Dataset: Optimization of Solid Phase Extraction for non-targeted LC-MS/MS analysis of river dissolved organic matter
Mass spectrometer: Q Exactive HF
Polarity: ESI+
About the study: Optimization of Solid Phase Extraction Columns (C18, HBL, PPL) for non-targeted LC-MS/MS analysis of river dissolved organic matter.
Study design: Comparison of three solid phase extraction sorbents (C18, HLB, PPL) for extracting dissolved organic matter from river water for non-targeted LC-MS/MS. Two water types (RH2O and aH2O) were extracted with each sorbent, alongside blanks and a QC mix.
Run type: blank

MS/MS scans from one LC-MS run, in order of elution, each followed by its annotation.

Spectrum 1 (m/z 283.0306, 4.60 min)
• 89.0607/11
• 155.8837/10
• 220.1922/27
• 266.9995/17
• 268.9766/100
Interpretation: No annotation.

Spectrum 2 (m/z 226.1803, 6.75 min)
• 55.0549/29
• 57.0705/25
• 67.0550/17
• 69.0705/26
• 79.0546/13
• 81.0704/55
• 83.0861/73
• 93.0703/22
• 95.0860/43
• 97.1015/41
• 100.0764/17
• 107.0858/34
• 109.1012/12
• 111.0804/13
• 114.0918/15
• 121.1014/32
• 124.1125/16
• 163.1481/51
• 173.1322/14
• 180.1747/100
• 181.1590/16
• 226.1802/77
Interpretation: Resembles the [M+H-H2O]+ spectrum of FA 13:1;O2 (m/z 227.1642); the precursor differs by +HN -O. (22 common, 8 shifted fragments) Ion formula C13H24NO2+. Suggests O replaced by NH (such as acid to amide). Treat the relationship as a lead only.
Peaks:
  226.1802 = precursor
  181.1590 = C12H21O+ loss of CH3NO
  180.1747 = C12H22N+ loss of CH2O2
  163.1481 = C12H19+ loss of CH5NO2
  124.1125 = C8H14N+ loss of C5H10O2
  121.1014 = C9H13+ loss of C4H11NO2
  114.0918 = C6H12NO+ loss of C7H12O
  111.0804 = C7H11O+ loss of C6H13NO
  109.1012 = C8H13+ loss of C5H11NO2
  107.0858 = C8H11+ loss of C5H13NO2
  100.0764 = C5H10NO+ loss of C8H14O
  97.1015 = C7H13+ loss of C6H11NO2
  95.0860 = C7H11+ loss of C6H13NO2
  93.0703 = C7H9+ loss of C6H15NO2
  83.0861 = C6H11+ loss of C7H13NO2
  81.0704 = C6H9+ loss of C7H15NO2
  79.0546 = C6H7+ loss of C7H17NO2
  69.0705 = C5H9+ loss of C8H15NO2
  67.0550 = C5H7+ loss of C8H17NO2
  57.0705 = C4H9+ loss of C9H15NO2
  55.0549 = C4H7+ loss of C9H17NO2

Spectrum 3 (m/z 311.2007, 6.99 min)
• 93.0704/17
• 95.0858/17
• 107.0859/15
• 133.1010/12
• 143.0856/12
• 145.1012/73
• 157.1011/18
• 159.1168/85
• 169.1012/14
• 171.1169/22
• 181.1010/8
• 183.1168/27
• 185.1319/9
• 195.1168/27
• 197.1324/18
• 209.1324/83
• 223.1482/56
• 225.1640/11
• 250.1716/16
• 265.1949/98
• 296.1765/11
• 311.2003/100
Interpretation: Ion formula C21H27O2+; adduct and structure open. Estimated probability 0.99.
Peaks:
  311.2003 = precursor
  265.1949 = C20H25+ loss of CH2O2
  250.1716 = C19H22+•
  225.1640 = C17H21+ loss of C4H6O2
  223.1482 = C17H19+ loss of C4H8O2
  209.1324 = C16H17+ loss of C5H10O2
  197.1324 = C15H17+ loss of C6H10O2
  195.1168 = C15H15+ loss of C6H12O2
  185.1319 = C14H17+ loss of C7H10O2
  183.1168 = C14H15+ loss of C7H12O2
  181.1010 = C14H13+ loss of C7H14O2
  171.1169 = C13H15+ loss of C8H12O2
  169.1012 = C13H13+ loss of C8H14O2
  159.1168 = C12H15+ loss of C9H12O2
  157.1011 = C12H13+ loss of C9H14O2
  145.1012 = C11H13+ loss of C10H14O2
  143.0856 = C11H11+ loss of C10H16O2
  133.1010 = C10H13+ loss of C11H14O2
  107.0859 = C8H11+
  95.0858 = C7H11+
  93.0704 = C7H9+

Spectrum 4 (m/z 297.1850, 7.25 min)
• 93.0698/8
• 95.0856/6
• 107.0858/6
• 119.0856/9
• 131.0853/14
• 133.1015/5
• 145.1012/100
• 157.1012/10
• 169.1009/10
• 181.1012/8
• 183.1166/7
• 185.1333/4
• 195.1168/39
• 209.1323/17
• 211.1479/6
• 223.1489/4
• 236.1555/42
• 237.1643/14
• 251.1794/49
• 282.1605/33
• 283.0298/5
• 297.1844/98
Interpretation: Ion formula C20H25O2+; adduct and structure open. Class: Prenol lipids. Estimated probability 1.00.
Peaks:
  297.1844 = precursor
  251.1794 = C19H23+ loss of CH2O2
  237.1643 = C18H21+ loss of C2H4O2
  236.1555 = C18H20+•
  211.1479 = C16H19+ loss of C4H6O2
  209.1323 = C16H17+ loss of C4H8O2
  195.1168 = C15H15+ loss of C5H10O2
  183.1166 = C14H15+ loss of C6H10O2
  181.1012 = C14H13+ loss of C6H12O2
  169.1009 = C13H13+ loss of C7H12O2
  157.1012 = C12H13+ loss of C8H12O2
  145.1012 = C11H13+ loss of C9H12O2
  133.1015 = C10H13+ loss of C10H12O2
  131.0853 = C10H11+ loss of C10H14O2
  119.0856 = C9H11+ loss of C11H14O2
  107.0858 = C8H11+ loss of C12H14O2
  95.0856 = C7H11+
  93.0698 = C7H9+

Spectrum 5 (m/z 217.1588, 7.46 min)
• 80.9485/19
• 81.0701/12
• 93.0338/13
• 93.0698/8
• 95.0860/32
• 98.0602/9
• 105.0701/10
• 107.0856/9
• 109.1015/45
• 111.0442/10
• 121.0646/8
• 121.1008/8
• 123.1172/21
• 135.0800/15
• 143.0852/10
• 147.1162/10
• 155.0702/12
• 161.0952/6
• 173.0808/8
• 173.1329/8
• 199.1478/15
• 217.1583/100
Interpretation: Ion formula C15H21O+; adduct and structure open. Estimated probability 1.00.
Peaks:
  217.1583 = precursor
  199.1478 = C15H19+ loss of H2O
  173.1329 = C13H17+ loss of C2H4O
  147.1162 = C11H15+ loss of C4H6O
  143.0852 = C11H11+ loss of C4H10O
  135.0800 = C9H11O+ loss of C6H10
  123.1172 = C9H15+ loss of C6H6O
  121.1008 = C9H13+ loss of C6H8O
  121.0646 = C8H9O+ loss of C7H12
  109.1015 = C8H13+ loss of C7H8O
  107.0856 = C8H11+ loss of C7H10O
  105.0701 = C8H9+ loss of C7H12O
  95.0860 = C7H11+ loss of C8H10O
  93.0698 = C7H9+ loss of C8H12O
  93.0338 = C6H5O+ loss of C9H16
  81.0701 = C6H9+ loss of C9H12O

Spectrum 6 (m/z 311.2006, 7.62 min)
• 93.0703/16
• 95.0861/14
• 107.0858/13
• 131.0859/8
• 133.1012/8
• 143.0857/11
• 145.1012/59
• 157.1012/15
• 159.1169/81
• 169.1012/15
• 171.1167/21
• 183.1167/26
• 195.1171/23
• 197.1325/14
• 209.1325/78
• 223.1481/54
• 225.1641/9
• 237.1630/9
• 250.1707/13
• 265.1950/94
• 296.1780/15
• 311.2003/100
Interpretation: Ion formula C21H27O2+; adduct and structure open. Estimated probability 0.99.
Peaks:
  311.2003 = precursor
  296.1780 = C20H24O2+•
  265.1950 = C20H25+ loss of CH2O2
  225.1641 = C17H21+ loss of C4H6O2
  223.1481 = C17H19+ loss of C4H8O2
  209.1325 = C16H17+ loss of C5H10O2
  197.1325 = C15H17+ loss of C6H10O2
  195.1171 = C15H15+ loss of C6H12O2
  183.1167 = C14H15+ loss of C7H12O2
  171.1167 = C13H15+ loss of C8H12O2
  169.1012 = C13H13+ loss of C8H14O2
  159.1169 = C12H15+ loss of C9H12O2
  157.1012 = C12H13+ loss of C9H14O2
  145.1012 = C11H13+ loss of C10H14O2
  143.0857 = C11H11+ loss of C10H16O2
  133.1012 = C10H13+ loss of C11H14O2
  131.0859 = C10H11+ loss of C11H16O2
  107.0858 = C8H11+
  95.0861 = C7H11+
  93.0703 = C7H9+

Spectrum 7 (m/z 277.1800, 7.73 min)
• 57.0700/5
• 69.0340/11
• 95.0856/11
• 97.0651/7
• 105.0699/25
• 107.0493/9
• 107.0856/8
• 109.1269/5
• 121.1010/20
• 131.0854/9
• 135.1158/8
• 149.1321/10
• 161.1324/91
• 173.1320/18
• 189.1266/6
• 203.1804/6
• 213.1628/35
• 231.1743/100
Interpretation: Ion formula C17H25O3+; adduct and structure open. Estimated probability 0.99.
Peaks:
  231.1743 = C16H23O+ loss of CH2O2
  203.1804 = C15H23+ loss of C2H2O3
  173.1320 = C13H17+ loss of C4H8O3
  161.1324 = C12H17+ loss of C5H8O3
  149.1321 = C11H17+ loss of C6H8O3
  131.0854 = C10H11+ loss of C7H14O3
  121.1010 = C9H13+ loss of C8H12O3
  107.0856 = C8H11+ loss of C9H14O3
  107.0493 = C7H7O+ loss of C10H18O2
  105.0699 = C8H9+ loss of C9H16O3
  97.0651 = C6H9O+ loss of C11H16O2
  95.0856 = C7H11+ loss of C10H14O3
  69.0340 = C4H5O+
  57.0700 = C4H9+
Possible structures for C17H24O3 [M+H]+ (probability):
  0.19 13-Keto-8(14)-Podocarpen-18-oic acid, CC1(C(=O)O)CCCC2(C)C3CCC(=O)C=C3CCC12
  0.07 C=C1CCCC2(C)CC3OC(=O)C4(CC4C)C3CC12O
  0.04 C=C(C)C(=O)C1CC2CC1CC2C1CC(CC)C(=O)O1
  0.70 other

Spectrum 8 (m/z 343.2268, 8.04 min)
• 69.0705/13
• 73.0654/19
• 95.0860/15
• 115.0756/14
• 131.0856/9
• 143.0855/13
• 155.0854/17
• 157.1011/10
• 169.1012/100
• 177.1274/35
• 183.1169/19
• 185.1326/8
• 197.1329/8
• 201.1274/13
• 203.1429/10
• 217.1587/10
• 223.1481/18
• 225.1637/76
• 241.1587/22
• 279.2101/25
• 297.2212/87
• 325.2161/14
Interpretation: Ion formula C22H31O3+; adduct and structure open. Estimated probability 1.00.
Peaks:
  325.2161 = C22H29O2+ loss of H2O
  297.2212 = C21H29O+ loss of CH2O2
  241.1587 = C17H21O+ loss of C5H10O2
  225.1637 = C17H21+ loss of C5H10O3
  223.1481 = C17H19+ loss of C5H12O3
  217.1587 = C15H21O+ loss of C7H10O2
  203.1429 = C14H19O+ loss of C8H12O2
  201.1274 = C14H17O+ loss of C8H14O2
  197.1329 = C15H17+ loss of C7H14O3
  185.1326 = C14H17+ loss of C8H14O3
  183.1169 = C14H15+ loss of C8H16O3
  177.1274 = C12H17O+ loss of C10H14O2
  169.1012 = C13H13+ loss of C9H18O3
  157.1011 = C12H13+ loss of C10H18O3
  155.0854 = C12H11+ loss of C10H20O3
  143.0855 = C11H11+
  131.0856 = C10H11+
  115.0756 = C6H11O2+
  95.0860 = C7H11+
  73.0654 = C4H9O+
  69.0705 = C5H9+
